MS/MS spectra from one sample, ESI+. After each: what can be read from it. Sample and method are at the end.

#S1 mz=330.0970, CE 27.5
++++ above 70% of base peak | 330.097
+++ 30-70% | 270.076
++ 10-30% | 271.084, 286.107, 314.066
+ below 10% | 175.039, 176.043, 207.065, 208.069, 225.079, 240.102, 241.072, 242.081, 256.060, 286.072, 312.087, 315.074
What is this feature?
Ion formula C17H16NO6+; adduct and structure open.
Peak formulas, by exact mass: 240.102 C15H14NO2+ loss of C2H2O4 | 242.081 C14H12NO3+ loss of C3H4O3 | 270.076 C15H12NO4+ loss of C2H4O2 | 271.084 C15H13NO4+• | 286.072 C15H12NO5+ loss of C2H4O | 286.107 C16H16NO4+ loss of CO2 | 312.087 C17H14NO5+ loss of H2O | 314.066 C16H12NO6+ loss of CH4 | 315.074 C16H13NO6+• | 330.097 precursor

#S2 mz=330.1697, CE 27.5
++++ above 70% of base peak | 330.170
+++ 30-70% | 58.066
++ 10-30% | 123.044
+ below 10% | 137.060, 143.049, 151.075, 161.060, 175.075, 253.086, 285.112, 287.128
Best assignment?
Likely formula C19H24NO4 ([M]+, ion C19H24NO4+). Class: Isoquinolines and derivatives.
Peak formulas, by exact mass: 58.066 C3H8N+ | 123.044 C7H7O2+ | 137.060 C8H9O2+ loss of C11H15NO2 | 143.049 C10H7O+ loss of C9H17NO3 | 175.075 C11H11O2+ loss of C8H13NO2 | 285.112 C17H17O4+ loss of C2H7N | 330.170 precursor
Possible structures for C19H24NO4 [M]+ (probability): 25% COc1cc2c(cc1O)C(Cc1ccc(O)c(O)c1)[N+](C)(C)CC2 | 9% COc1cc2c(cc1O)CC[N+](C)(C)C2Cc1ccc(O)c(O)c1 (in silico) | 66% not listed

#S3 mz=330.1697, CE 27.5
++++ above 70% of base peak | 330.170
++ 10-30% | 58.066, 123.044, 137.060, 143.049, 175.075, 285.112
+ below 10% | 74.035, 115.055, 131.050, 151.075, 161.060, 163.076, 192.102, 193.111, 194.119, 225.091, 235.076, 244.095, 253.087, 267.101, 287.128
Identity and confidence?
Likely formula C19H24NO4 ([M]+, ion C19H24NO4+). Class: Isoquinolines and derivatives.
Peak formulas, by exact mass: 58.066 C3H8N+ | 115.055 C9H7+ | 123.044 C7H7O2+ | 137.060 C8H9O2+ loss of C11H15NO2 | 143.049 C10H7O+ loss of C9H17NO3 | 151.075 C9H11O2+ loss of C10H13NO2 | 161.060 C10H9O2+ loss of C9H15NO2 | 163.076 C10H11O2+ loss of C9H13NO2 | 175.075 C11H11O2+ loss of C8H13NO2 | 192.102 C11H14NO2+ loss of C8H10O2 | 225.091 C15H13O2+ loss of C4H11NO2 | 235.076 C16H11O2+ loss of C3H13NO2 | 253.087 C16H13O3+ loss of C3H11NO | 267.101 C17H15O3+ loss of C2H9NO | 285.112 C17H17O4+ loss of C2H7N | 330.170 precursor
Possible structures for C19H24NO4 [M]+ (probability): 25% COc1cc2c(cc1O)C(Cc1ccc(O)c(O)c1)[N+](C)(C)CC2 | 9% COc1cc2c(cc1O)CC[N+](C)(C)C2Cc1ccc(O)c(O)c1 (in silico) | 66% not listed

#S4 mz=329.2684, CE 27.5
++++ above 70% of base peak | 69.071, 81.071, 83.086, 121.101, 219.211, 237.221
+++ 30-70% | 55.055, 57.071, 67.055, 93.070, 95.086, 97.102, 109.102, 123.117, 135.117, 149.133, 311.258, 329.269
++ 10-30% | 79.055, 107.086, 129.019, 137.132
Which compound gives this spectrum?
[M+H]+ of MG 16:1, C19H36O4.
Peak formulas, by exact mass: 55.055 C4H7+ | 57.071 C4H9+ | 67.055 C5H7+ | 69.071 C5H9+ | 79.055 C6H7+ | 81.071 C6H9+ | 83.086 C6H11+ | 93.070 C7H9+ | 95.086 C7H11+ | 97.102 C7H13+ | 107.086 C8H11+ | 109.102 C8H13+ | 121.101 C9H13+ | 123.117 C9H15+ | 135.117 C10H15+ loss of C9H22O4 | 137.132 C10H17+ loss of C9H20O4 | 149.133 C11H17+ loss of C8H20O4 | 219.211 C16H27+ loss of C3H10O4 | 237.221 C16H29O+ loss of C3H8O3 | 311.258 C19H35O3+ loss of H2O | 329.269 precursor

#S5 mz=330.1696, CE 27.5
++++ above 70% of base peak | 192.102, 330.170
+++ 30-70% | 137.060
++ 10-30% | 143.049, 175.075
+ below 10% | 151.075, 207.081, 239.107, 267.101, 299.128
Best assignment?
Putatively Reticuline (C19H23NO4, [M+H]+): COc1ccc(CC2c3cc(O)c(OC)cc3CCN2C)cc1O. (Organoheterocyclic compounds / Isoquinolines and derivatives).
Peak formulas, by exact mass: 137.060 C8H9O2+ from *Cc1ccc(OC)c(O)c1 | 143.049 C10H7O+ loss of C9H17NO3 | 151.075 C9H11O2+ loss of C10H13NO2 | 175.075 C11H11O2+ loss of C8H13NO2 | 192.102 C11H14NO2+ from *C1c2cc(O)c(OC)cc2CCN1C | 239.107 C16H15O2+ loss of C3H9NO2 | 267.101 C17H15O3+ loss of C2H9NO | 299.128 C18H19O4+ loss of CH5N | 330.170 precursor

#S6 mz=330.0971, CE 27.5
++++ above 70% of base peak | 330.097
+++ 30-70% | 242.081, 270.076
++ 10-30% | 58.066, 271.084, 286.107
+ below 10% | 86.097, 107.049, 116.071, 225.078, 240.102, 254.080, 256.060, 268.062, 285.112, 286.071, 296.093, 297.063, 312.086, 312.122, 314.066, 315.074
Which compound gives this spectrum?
Ion formula C17H16NO6+; adduct and structure open.
Peak formulas, by exact mass: 58.066 C3H8N+ | 107.049 C7H7O+ | 116.071 C5H10NO2+ | 225.078 C14H11NO2+• | 240.102 C15H14NO2+ loss of C2H2O4 | 242.081 C14H12NO3+ loss of C3H4O3 | 254.080 C15H12NO3+ loss of C2H4O3 | 256.060 C14H10NO4+ loss of C3H6O2 | 268.062 C15H10NO4+ loss of C2H6O2 | 270.076 C15H12NO4+ loss of C2H4O2 | 271.084 C15H13NO4+• | 286.071 C15H12NO5+ loss of C2H4O | 286.107 C16H16NO4+ loss of CO2 | 297.063 C16H11NO5+• | 312.086 C17H14NO5+ loss of H2O | 314.066 C16H12NO6+ loss of CH4 | 315.074 C16H13NO6+• | 330.097 precursor

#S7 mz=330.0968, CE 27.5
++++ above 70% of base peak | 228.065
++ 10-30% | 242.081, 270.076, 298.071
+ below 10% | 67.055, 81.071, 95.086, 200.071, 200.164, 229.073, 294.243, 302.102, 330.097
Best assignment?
Ion formula C17H16NO6+; adduct and structure open.
Peak formulas, by exact mass: 228.065 C13H10NO3+ loss of C4H6O3 | 242.081 C14H12NO3+ loss of C3H4O3 | 270.076 C15H12NO4+ loss of C2H4O2 | 298.071 C16H12NO5+ loss of CH4O | 302.102 C16H16NO5+ loss of CO | 330.097 precursor

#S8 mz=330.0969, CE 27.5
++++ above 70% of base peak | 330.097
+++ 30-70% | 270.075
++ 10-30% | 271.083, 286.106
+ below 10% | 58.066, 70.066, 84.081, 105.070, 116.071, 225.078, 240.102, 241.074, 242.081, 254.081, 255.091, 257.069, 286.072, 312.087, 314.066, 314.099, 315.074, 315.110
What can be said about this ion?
Ion formula C17H16NO6+; adduct and structure open.
Peak formulas, by exact mass: 58.066 C3H8N+ | 240.102 C15H14NO2+ loss of C2H2O4 | 242.081 C14H12NO3+ loss of C3H4O3 | 270.075 C15H12NO4+ loss of C2H4O2 | 271.083 C15H13NO4+• | 286.072 C15H12NO5+ loss of C2H4O | 312.087 C17H14NO5+ loss of H2O | 314.066 C16H12NO6+ loss of CH4 | 315.074 C16H13NO6+• | 330.097 precursor

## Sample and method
Study organism: Coptis chinensis
MS platform: Q Exactive
Project: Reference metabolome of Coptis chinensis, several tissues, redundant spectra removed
